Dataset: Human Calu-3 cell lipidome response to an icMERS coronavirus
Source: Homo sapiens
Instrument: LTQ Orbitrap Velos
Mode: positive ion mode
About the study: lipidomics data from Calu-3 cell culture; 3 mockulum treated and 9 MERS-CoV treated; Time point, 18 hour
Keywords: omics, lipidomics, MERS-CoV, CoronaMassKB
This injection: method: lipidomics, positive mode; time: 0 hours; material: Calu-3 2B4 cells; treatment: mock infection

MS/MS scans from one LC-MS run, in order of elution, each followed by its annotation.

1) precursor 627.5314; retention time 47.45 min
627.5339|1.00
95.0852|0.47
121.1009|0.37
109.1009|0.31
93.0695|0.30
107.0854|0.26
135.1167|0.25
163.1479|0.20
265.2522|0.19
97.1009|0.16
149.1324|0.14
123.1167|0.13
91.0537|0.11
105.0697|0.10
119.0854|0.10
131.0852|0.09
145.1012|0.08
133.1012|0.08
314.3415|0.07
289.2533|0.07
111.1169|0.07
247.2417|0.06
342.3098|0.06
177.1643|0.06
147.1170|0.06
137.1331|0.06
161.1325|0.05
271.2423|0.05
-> Likely formula C41H72O5 ([M+H-H2O]+, ion C41H71O4+). Class: Glycerolipids. Confidence 0.98.
Peak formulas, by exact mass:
- m/z 627.5339 precursor
- m/z 289.2533 C20H33O+
- m/z 271.2423 C20H31+
- m/z 265.2522 C18H33O+
- m/z 247.2417 C18H31+
- m/z 177.1643 C13H21+
- m/z 163.1479 C12H19+
- m/z 161.1325 C12H17+
- m/z 149.1324 C11H17+
- m/z 147.1170 C11H15+
- m/z 145.1012 C11H13+
- m/z 137.1331 C10H17+
- m/z 135.1167 C10H15+
- m/z 133.1012 C10H13+
- m/z 131.0852 C10H11+
- m/z 123.1167 C9H15+
- m/z 121.1009 C9H13+
- m/z 119.0854 C9H11+
- m/z 111.1169 C8H15+
- m/z 109.1009 C8H13+
- m/z 107.0854 C8H11+
- m/z 105.0697 C8H9+
- m/z 97.1009 C7H13+
- m/z 95.0852 C7H11+
- m/z 93.0695 C7H9+
- m/z 91.0537 C7H7+

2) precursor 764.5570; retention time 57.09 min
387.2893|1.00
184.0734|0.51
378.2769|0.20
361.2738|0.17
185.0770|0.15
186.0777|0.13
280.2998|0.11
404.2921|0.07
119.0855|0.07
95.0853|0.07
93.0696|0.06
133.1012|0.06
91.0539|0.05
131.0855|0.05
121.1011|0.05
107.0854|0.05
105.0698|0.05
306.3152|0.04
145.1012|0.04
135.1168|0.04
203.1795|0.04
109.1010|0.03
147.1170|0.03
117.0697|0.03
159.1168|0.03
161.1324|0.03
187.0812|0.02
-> [M+H]+ of PC O-36:6, C44H78NO7P (rule-based lipid annotation). Only the total of carbons and double bonds is known.
Peak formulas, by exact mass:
- m/z 404.2921 C21H43NO4P+
- m/z 387.2893 C25H39O3+
- m/z 378.2769 C19H41NO4P+
- m/z 361.2738 C23H37O3+
- m/z 280.2998 C19H38N+
- m/z 184.0734 C5H15NO4P+
- m/z 133.1012 C10H13+
- m/z 131.0855 C10H11+
- m/z 121.1011 C9H13+
- m/z 119.0855 C9H11+
- m/z 107.0854 C8H11+
- m/z 105.0698 C8H9+
- m/z 95.0853 C7H11+
- m/z 93.0696 C7H9+
- m/z 91.0539 C7H7+

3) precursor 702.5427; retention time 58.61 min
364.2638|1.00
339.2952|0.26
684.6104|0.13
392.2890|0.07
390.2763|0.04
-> The ion is C39H77NO7P+. Class: Glycerophospholipids. Confidence 0.99.
Peak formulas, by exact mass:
- m/z 364.2638 C25H34NO+

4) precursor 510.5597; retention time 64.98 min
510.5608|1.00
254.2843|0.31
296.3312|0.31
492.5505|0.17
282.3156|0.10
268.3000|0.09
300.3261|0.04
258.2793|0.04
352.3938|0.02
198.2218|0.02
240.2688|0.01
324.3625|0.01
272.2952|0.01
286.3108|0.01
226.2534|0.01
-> Likely formula C34H71NO ([M+H]+, ion C34H72NO+). Class: Organonitrogen compounds. Confidence 0.96.
Peak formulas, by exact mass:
- m/z 510.5608 precursor
- m/z 492.5505 C34H70N+ (loss of H2O)
- m/z 352.3938 C24H50N+
- m/z 300.3261 C19H42NO+
- m/z 296.3312 C20H42N+
- m/z 282.3156 C19H40N+
- m/z 268.3000 C18H38N+
- m/z 258.2793 C16H36NO+
- m/z 254.2843 C17H36N+
- m/z 198.2218 C13H28N+

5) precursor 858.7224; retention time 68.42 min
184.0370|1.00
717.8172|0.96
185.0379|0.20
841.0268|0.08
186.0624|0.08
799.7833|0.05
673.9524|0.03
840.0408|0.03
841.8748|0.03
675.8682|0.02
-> No confident match or formula.

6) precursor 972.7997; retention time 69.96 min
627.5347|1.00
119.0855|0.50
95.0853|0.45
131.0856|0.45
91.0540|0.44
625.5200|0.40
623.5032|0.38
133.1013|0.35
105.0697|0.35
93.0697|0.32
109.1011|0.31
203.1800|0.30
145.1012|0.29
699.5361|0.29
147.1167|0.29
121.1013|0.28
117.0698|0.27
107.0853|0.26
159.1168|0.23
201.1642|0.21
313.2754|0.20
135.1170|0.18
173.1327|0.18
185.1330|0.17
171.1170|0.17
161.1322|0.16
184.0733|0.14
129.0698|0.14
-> The ion is C63H106NO6+. Confidence 1.00.
Peak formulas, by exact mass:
- m/z 699.5361 C47H71O4+
- m/z 627.5347 C41H71O4+
- m/z 625.5200 C41H69O4+
- m/z 623.5032 C41H67O4+
- m/z 313.2754 C22H35N+•
- m/z 203.1800 C15H23+
- m/z 201.1642 C15H21+
- m/z 185.1330 C14H17+
- m/z 184.0733 C9H12O4+•
- m/z 173.1327 C13H17+
- m/z 171.1170 C13H15+
- m/z 161.1322 C12H17+
- m/z 159.1168 C12H15+
- m/z 147.1167 C11H15+
- m/z 145.1012 C11H13+
- m/z 135.1170 C10H15+
- m/z 133.1013 C10H13+
- m/z 131.0856 C10H11+
- m/z 129.0698 C10H9+
- m/z 121.1013 C9H13+
- m/z 119.0855 C9H11+
- m/z 117.0698 C9H9+
- m/z 109.1011 C8H13+
- m/z 107.0853 C8H11+
- m/z 105.0697 C8H9+
- m/z 95.0853 C7H11+
- m/z 93.0697 C7H9+
- m/z 91.0540 C7H7+

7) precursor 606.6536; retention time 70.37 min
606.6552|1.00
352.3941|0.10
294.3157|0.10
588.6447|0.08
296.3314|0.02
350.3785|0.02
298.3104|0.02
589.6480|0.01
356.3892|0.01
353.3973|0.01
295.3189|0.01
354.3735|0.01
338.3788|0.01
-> Tentative composition C41H84NO+. Confidence 0.61.
Candidates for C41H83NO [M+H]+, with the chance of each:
- CCCCCCCCC=CCCCCCCCC[N+](C)([O-])CCCCCCCCCCCCCCCCCCCCCC (in silico), p=19%
- something else, p=81%
Peak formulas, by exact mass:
- m/z 606.6552 precursor
- m/z 588.6447 C41H82N+ (loss of H2O)
- m/z 356.3892 C23H50NO+
- m/z 354.3735 C23H48NO+
- m/z 352.3941 C24H50N+
- m/z 350.3785 C24H48N+
- m/z 338.3788 C23H48N+
- m/z 298.3104 C19H40NO+
- m/z 296.3314 C20H42N+
- m/z 294.3157 C20H40N+

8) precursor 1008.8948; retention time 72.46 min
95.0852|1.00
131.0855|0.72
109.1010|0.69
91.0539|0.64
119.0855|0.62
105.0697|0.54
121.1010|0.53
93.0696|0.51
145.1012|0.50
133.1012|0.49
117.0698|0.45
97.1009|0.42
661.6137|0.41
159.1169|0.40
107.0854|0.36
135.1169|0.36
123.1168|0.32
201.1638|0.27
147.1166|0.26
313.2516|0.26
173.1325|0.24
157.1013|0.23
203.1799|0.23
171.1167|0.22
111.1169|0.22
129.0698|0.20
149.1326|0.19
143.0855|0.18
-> Likely formula C65H114O6 ([M+NH4]+, ion C65H118NO6+). Class: Glycerolipids. Confidence 0.99.
Peak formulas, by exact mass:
- m/z 661.6137 C43H81O4+
- m/z 313.2516 C22H33O+
- m/z 203.1799 C15H23+
- m/z 201.1638 C15H21+
- m/z 173.1325 C13H17+
- m/z 171.1167 C13H15+
- m/z 159.1169 C12H15+
- m/z 157.1013 C12H13+
- m/z 149.1326 C11H17+
- m/z 147.1166 C11H15+
- m/z 145.1012 C11H13+
- m/z 143.0855 C11H11+
- m/z 135.1169 C10H15+
- m/z 133.1012 C10H13+
- m/z 131.0855 C10H11+
- m/z 129.0698 C10H9+
- m/z 123.1168 C9H15+
- m/z 121.1010 C9H13+
- m/z 119.0855 C9H11+
- m/z 117.0698 C9H9+
- m/z 111.1169 C8H15+
- m/z 109.1010 C8H13+
- m/z 107.0854 C8H11+
- m/z 105.0697 C8H9+
- m/z 97.1009 C7H13+
- m/z 95.0852 C7H11+
- m/z 93.0696 C7H9+
- m/z 91.0539 C7H7+

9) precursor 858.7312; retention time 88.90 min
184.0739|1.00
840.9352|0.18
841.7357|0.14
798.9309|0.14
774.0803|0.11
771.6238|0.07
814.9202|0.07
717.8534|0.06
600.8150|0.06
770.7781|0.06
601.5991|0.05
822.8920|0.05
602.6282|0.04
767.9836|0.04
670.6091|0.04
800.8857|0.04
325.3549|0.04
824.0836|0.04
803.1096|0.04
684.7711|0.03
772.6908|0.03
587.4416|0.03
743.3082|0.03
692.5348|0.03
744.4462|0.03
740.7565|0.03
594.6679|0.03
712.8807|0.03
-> ether phosphatidylcholine; PC O-42:1; C50H100NO7P; [M+H]+. Sum composition; the individual chains are not resolved.
Peak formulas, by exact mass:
- m/z 771.6238 C45H88O7P+ (loss of C5H13N)
- m/z 184.0739 C5H15NO4P+
